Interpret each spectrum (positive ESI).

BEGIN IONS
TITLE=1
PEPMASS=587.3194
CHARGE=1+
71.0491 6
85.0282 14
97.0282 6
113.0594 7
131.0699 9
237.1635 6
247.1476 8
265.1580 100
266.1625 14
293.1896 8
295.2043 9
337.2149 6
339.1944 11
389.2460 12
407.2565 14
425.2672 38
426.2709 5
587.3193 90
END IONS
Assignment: Ion formula C33H47O9+; adduct and structure open. Confidence 0.98. tR 5.1 min.
Peak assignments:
- 71.0491: C4H7O+
- 85.0282: C4H5O2+
- 97.0282: C5H5O2+
- 113.0594: C6H9O2+
- 131.0699: C6H11O3+
- 237.1635: C18H21+
- 247.1476: C19H19+
- 265.1580: C19H21O+
- 293.1896: C21H25O+
- 295.2043: C21H27O+
- 337.2149: C23H29O2+
- 339.1944: C22H27O3+
- 389.2460: C27H33O2+ (C6H14O7 lost)
- 407.2565: C27H35O3+ (C6H12O6 lost)
- 425.2672: C27H37O4+ (C6H10O5 lost)
- 587.3193: precursor

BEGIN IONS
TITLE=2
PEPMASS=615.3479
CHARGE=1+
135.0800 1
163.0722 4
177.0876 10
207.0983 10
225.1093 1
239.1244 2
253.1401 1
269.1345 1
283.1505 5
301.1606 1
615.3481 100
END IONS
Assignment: Ion C33H52NaO9+, likely [M+Na]+ of C33H52O9; structure open. Another ion of the same compound would help confirm this. Confidence 0.92. tR 5.2 min.
Peak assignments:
- 135.0800: C9H11O+
- 163.0722: C8H12NaO2+
- 177.0876: C9H14NaO2+
- 207.0983: C10H16NaO3+
- 225.1093: C10H18NaO4+
- 239.1244: C11H20NaO4+
- 253.1401: C12H22NaO4+
- 269.1345: C12H22NaO5+
- 283.1505: C13H24NaO5+
- 301.1606: C13H26NaO6+
- 615.3481: precursor

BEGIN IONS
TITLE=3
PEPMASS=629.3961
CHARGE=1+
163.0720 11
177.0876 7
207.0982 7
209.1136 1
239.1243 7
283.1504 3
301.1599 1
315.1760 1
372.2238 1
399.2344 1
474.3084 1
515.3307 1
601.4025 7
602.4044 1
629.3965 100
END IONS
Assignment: Ion C31H54N6NaO6+, likely [M+Na]+ of C31H54N6O6; structure open. Another ion of the same compound would help confirm this. Confidence 0.91. tR 5.3 min.
Peak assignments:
- 601.4025: C30H54N6NaO5+ (CO lost)
- 629.3965: precursor

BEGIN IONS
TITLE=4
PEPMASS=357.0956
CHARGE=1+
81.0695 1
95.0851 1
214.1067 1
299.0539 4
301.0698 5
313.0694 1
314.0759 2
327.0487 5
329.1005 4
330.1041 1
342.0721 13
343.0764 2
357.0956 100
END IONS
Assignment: Ion formula C19H17O7+; adduct and structure open. Confidence 1.00. tR 5.3 min.
Peak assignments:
- 81.0695: C6H9+
- 95.0851: C7H11+
- 299.0539: C16H11O6+ (C3H6O lost)
- 301.0698: C16H13O6+ (C3H4O lost)
- 313.0694: C17H13O6+ (C2H4O lost)
- 327.0487: C17H11O7+ (C2H6 lost)
- 329.1005: C18H17O6+ (CO lost)
- 342.0721: C18H14O7+•
- 357.0956: precursor

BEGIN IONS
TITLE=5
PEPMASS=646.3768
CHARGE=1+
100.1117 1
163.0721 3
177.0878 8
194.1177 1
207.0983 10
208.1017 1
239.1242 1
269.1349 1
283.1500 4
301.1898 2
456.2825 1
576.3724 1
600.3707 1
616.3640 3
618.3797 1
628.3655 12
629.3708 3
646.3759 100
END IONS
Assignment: Ion C31H53N5NaO8+, likely [M+Na]+ of C31H53N5O8; structure open. Confidence 0.98. tR 5.3 min.
Peak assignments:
- 100.1117: C6H14N+
- 163.0721: C8H12NaO2+
- 177.0878: C9H14NaO2+
- 194.1177: C11H16NO2+
- 207.0983: C10H16NaO3+
- 239.1242: C11H20NaO4+
- 269.1349: C12H22NaO5+
- 301.1898: C18H25N2O2+
- 456.2825: C24H39N3NaO4+ (C7H14N2O4 lost)
- 600.3707: C30H51N5NaO6+ (CH2O2 lost)
- 618.3797: C30H53N5NaO7+ (CO lost)
- 628.3655: C31H51N5NaO7+ (H2O lost)
- 646.3759: precursor

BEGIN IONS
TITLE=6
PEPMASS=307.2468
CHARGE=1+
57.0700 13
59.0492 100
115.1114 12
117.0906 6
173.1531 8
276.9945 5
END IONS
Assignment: Ion C16H35O5+, likely [M+H]+ of C16H34O5; structure open. Confidence 0.97. tR 5.4 min.
Structure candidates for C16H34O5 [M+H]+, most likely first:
- 30% CCCCOCC(C)OCC(C)OCC(C)OCC(C)O
- 24% 3-[3-[3-(3-butoxypropoxy)propoxy]propoxy]propan-1-ol, CCCCOCCCOCCCOCCCOCCCO
- 5% 2-[2-[2-(2-butoxypropoxy)propoxy]propoxy]propan-1-ol, CCCCOC(C)COC(C)COC(C)COC(C)CO
- 41% something else
Peak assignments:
- 57.0700: C4H9+
- 59.0492: C3H7O+
- 115.1114: C7H15O+ (C9H20O4 lost)
- 117.0906: C6H13O2+ (C10H22O3 lost)
- 173.1531: C10H21O2+ (C6H14O3 lost)

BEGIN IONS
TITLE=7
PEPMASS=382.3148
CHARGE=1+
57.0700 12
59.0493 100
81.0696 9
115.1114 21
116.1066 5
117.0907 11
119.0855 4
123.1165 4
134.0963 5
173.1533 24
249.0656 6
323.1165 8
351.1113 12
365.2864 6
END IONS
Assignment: Ion C19H44NO6+, likely [M+NH4]+ of C19H40O6; structure open. Class: Organooxygen compounds. Confidence 0.94. tR 5.9 min.
Structure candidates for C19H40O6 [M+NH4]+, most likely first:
- 21% 5,8,11,14-tetramethyl-4,7,10,13,16-pentaoxaicosan-2-ol, CCCCOCC(C)OCC(C)OCC(C)OCC(C)OCC(C)O
- 10% CCCCOC(C)COC(C)COC(C)COC(C)COC(C)CO
- 6% CC(C)COC(C)COC(C)COC(C)COC(C)COC(C)CO
- 63% something else
Peak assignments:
- 57.0700: C4H9+
- 59.0493: C3H7O+
- 81.0696: C6H9+
- 115.1114: C7H15O+
- 117.0907: C6H13O2+
- 119.0855: C9H11+
- 123.1165: C9H15+
- 173.1533: C10H21O2+

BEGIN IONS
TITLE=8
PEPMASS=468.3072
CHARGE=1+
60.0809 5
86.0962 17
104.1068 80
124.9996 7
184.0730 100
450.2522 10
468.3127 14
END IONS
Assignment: [M+H]+ of LPC 14:0, C22H46NO7P (rule-based lipid annotation). tR 5.9 min.
Peak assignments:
- 60.0809: C3H10N+
- 86.0962: C5H12N+
- 104.1068: C5H14NO+
- 124.9996: C2H6O4P+
- 184.0730: C5H15NO4P+
- 468.3127: precursor

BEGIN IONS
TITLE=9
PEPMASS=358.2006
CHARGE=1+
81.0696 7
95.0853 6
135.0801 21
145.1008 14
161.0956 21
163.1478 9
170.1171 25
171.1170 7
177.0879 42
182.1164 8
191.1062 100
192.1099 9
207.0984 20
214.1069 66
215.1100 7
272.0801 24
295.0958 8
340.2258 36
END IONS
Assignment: Ion formula C21H28NO4+; adduct and structure open. Confidence 0.95. tR 6.3 min.
Peak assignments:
- 81.0696: C6H9+
- 95.0853: C7H11+
- 135.0801: C9H11O+
- 145.1008: C11H13+
- 161.0956: C11H13O+ (C10H15NO3 lost)
- 163.1478: C12H19+ (C9H9NO4 lost)
- 170.1171: C9H16NO2+ (C12H12O2 lost)
- 171.1170: C13H15+ (C8H13NO4 lost)
- 182.1164: C10H16NO2+ (C11H12O2 lost)
- 191.1062: C12H15O2+ (C9H13NO2 lost)
- 214.1069: C10H16NO4+ (C11H12 lost)

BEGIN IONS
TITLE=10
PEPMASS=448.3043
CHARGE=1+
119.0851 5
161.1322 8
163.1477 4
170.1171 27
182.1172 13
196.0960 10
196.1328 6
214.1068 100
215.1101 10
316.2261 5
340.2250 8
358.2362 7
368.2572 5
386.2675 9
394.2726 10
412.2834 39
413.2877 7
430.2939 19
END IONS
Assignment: Ion formula C26H42NO5+; adduct and structure open. Confidence 1.00. tR 6.3 min.
Peak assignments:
- 119.0851: C9H11+
- 161.1322: C12H17+
- 163.1477: C12H19+
- 170.1171: C9H16NO2+
- 182.1172: C10H16NO2+
- 196.0960: C10H14NO3+
- 196.1328: C11H18NO2+
- 214.1068: C10H16NO4+
- 316.2261: C20H30NO2+ (C6H12O3 lost)
- 358.2362: C22H32NO3+ (C4H10O2 lost)
- 368.2572: C24H34NO2+ (C2H8O3 lost)
- 386.2675: C24H36NO3+ (C2H6O2 lost)
- 394.2726: C26H36NO2+ (3 H2O lost)
- 412.2834: C26H38NO3+ (2 H2O lost)
- 430.2939: C26H40NO4+ (H2O lost)

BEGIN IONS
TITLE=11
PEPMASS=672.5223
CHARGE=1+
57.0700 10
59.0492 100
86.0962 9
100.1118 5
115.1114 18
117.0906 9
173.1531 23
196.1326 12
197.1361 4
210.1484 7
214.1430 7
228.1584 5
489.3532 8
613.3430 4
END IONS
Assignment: Ion C34H74NO11+, likely [M+NH4]+ of C34H70O11; structure open. Class: Organooxygen compounds. Confidence 0.93. tR 7.6 min.
Structure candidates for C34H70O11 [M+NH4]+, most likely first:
- 20% CCCCOC(C)COC(C)COC(C)COC(C)COC(C)COC(C)COC(C)COC(C)COC(C)COC(C)CO
- 18% CCCCOCC(C)OCC(C)OCC(C)OCC(C)OCC(C)OCC(C)OCC(C)OCC(C)OCC(C)OCC(C)O (in silico)
- 62% something else
Peak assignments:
- 57.0700: C4H9+
- 59.0492: C3H7O+
- 115.1114: C7H15O+
- 117.0906: C6H13O2+
- 173.1531: C10H21O2+
- 196.1326: C11H18NO2+
- 210.1484: C12H20NO2+
- 214.1430: C11H20NO3+
- 228.1584: C12H22NO3+

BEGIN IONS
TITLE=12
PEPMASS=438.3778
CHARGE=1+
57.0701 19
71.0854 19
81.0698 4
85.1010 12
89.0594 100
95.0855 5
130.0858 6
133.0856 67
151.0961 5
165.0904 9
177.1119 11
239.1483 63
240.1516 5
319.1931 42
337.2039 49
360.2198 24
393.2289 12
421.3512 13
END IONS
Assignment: Ion C23H52NO6+, likely [M+NH4]+ of C23H48O6; structure open. Class: Organooxygen compounds. Confidence 0.94. tR 7.6 min.
Structure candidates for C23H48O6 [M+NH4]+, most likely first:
- 14% 2-[2-[2-[2-(2-tridecoxyethoxy)ethoxy]ethoxy]ethoxy]ethanol, CCCCCCCCCCCCCOCCOCCOCCOCCOCCO
- 9% CCCCCCCCCCCC(C)OCCOCCOCCOCCOCCO (in silico)
- 3% CCCCCCCC(CCCCC)OCCOCCOCCOCCOCCO
- 74% something else
Peak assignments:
- 57.0701: C4H9+
- 71.0854: C5H11+
- 81.0698: C6H9+
- 85.1010: C6H13+
- 95.0855: C7H11+
- 151.0961: C6H15O4+
- 165.0904: C10H13O2+
- 239.1483: C10H23O6+ (C13H29N lost)
- 421.3512: C23H49O6+ (NH3 lost)

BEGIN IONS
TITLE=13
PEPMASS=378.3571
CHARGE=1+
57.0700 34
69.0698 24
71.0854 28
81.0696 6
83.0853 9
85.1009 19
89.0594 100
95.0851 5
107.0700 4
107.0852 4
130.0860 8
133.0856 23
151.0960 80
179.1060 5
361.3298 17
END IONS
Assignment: Ion C21H48NO4+, likely [M+NH4]+ of C21H44O4; structure open. Class: Organooxygen compounds. Confidence 0.97. tR 8.5 min.
Structure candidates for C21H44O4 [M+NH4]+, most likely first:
- 30% 2-[2-(2-pentadecoxyethoxy)ethoxy]ethanol, CCCCCCCCCCCCCCCOCCOCCOCCO
- 70% something else
Peak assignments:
- 57.0700: C4H9+
- 69.0698: C5H9+
- 71.0854: C5H11+
- 81.0696: C6H9+
- 83.0853: C6H11+
- 85.1009: C6H13+
- 95.0851: C7H11+
- 107.0700: C4H11O3+
- 107.0852: C8H11+
- 151.0960: C6H15O4+
- 361.3298: C21H45O4+ (NH3 lost)

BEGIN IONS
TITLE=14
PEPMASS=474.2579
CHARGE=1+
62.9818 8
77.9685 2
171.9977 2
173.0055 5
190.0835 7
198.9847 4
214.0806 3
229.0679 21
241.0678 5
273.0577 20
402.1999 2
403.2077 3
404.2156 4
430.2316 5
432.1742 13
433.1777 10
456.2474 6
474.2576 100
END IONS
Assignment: Unknown. tR 9.0 min.

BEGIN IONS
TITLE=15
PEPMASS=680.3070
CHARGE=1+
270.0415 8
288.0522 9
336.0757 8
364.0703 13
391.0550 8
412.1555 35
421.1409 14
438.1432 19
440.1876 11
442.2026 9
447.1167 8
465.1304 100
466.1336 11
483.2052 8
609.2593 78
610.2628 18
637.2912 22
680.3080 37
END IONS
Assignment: Not annotated. tR 9.3 min.

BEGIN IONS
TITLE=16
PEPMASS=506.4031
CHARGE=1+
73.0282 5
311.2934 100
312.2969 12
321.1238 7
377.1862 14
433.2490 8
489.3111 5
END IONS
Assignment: Ion C27H56NO7+, likely [M+NH4]+ of C27H52O7; structure open. Confidence 0.96. tR 9.4 min.
Structure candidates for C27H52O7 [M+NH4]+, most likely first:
- 37% CCCCCCCCCCCCCCCCCC(=O)OCCOCCOCCOCCC(=O)O
- 19% CCCCCCCCCCCCCCCCCC(=O)OCCOCCOCCOCC(=O)OC
- 44% something else
Peak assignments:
- 73.0282: C3H5O2+
- 311.2934: C20H39O2+ (C7H17NO5 lost)

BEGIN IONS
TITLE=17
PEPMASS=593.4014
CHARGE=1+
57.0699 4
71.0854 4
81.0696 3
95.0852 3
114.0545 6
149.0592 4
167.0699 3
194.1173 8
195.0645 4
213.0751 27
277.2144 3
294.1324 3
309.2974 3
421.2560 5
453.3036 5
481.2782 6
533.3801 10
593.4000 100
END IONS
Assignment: Ion C32H58NaO8+, likely [M+Na]+ of C32H58O8; structure open. Confidence 0.92. tR 9.6 min.
Structure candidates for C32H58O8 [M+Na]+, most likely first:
- 27% tris(2-ethylhexyl) 2-acetyloxypropane-1,2,3-tricarboxylate, CCCCC(CC)COC(=O)CC(CC(=O)OCC(CC)CCCC)(OC(C)=O)C(=O)OCC(CC)CCCC
- 10% CC(=O)OC(CC(=O)OCCCCCC(C)C)(CC(=O)OCCCCCC(C)C)C(=O)OCCCCCC(C)C
- 63% something else
Peak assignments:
- 57.0699: C4H9+
- 71.0854: C5H11+
- 81.0696: C6H9+
- 95.0852: C7H11+
- 149.0592: C9H9O2+
- 167.0699: C9H11O3+
- 195.0645: C10H11O4+
- 213.0751: C10H13O5+
- 277.2144: C18H29O2+
- 421.2560: C22H38NaO6+ (C10H20O2 lost)
- 533.3801: C30H54NaO6+ (C2H4O2 lost)
- 593.4000: precursor

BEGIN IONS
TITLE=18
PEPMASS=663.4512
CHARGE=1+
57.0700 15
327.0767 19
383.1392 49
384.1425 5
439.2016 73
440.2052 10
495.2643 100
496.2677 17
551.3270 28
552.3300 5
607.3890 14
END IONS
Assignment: Ion formula C42H64O4P+; adduct and structure open. Class: Organic phosphoric acids and derivatives. Confidence 0.95. tR 11.4 min.
Peak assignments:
- 57.0700: C4H9+
- 327.0767: C18H16O4P+
- 383.1392: C22H24O4P+
- 439.2016: C26H32O4P+
- 495.2643: C30H40O4P+ (C12H24 lost)
- 551.3270: C34H48O4P+ (C8H16 lost)
- 607.3890: C38H56O4P+ (C4H8 lost)

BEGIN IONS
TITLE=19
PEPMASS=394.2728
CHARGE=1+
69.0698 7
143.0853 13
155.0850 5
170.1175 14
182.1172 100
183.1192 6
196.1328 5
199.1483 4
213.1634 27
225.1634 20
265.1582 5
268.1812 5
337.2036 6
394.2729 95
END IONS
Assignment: Ion formula probably C26H36NO2+. Confidence 0.64. tR 11.8 min.
Peak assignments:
- 69.0698: C5H9+
- 143.0853: C11H11+
- 155.0850: C12H11+
- 170.1175: C9H16NO2+
- 182.1172: C10H16NO2+
- 196.1328: C11H18NO2+ (C15H18 lost)
- 199.1483: C15H19+ (C11H17NO2 lost)
- 213.1634: C16H21+ (C10H15NO2 lost)
- 225.1634: C17H21+ (C9H15NO2 lost)
- 265.1582: C19H21O+ (C7H15NO lost)
- 394.2729: precursor

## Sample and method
Acquired on: Q Exactive
Preparation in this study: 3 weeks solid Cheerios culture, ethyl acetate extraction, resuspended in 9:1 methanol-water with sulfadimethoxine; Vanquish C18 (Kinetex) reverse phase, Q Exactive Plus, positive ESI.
Run details: time: 3 weeks; method: C18 reverse phase, positive ESI, Q Exactive; material: fungal culture extract; run type: medium control; extract: ethyl acetate
Title: Chemical and Genetic Fungal Diversity
MassIVE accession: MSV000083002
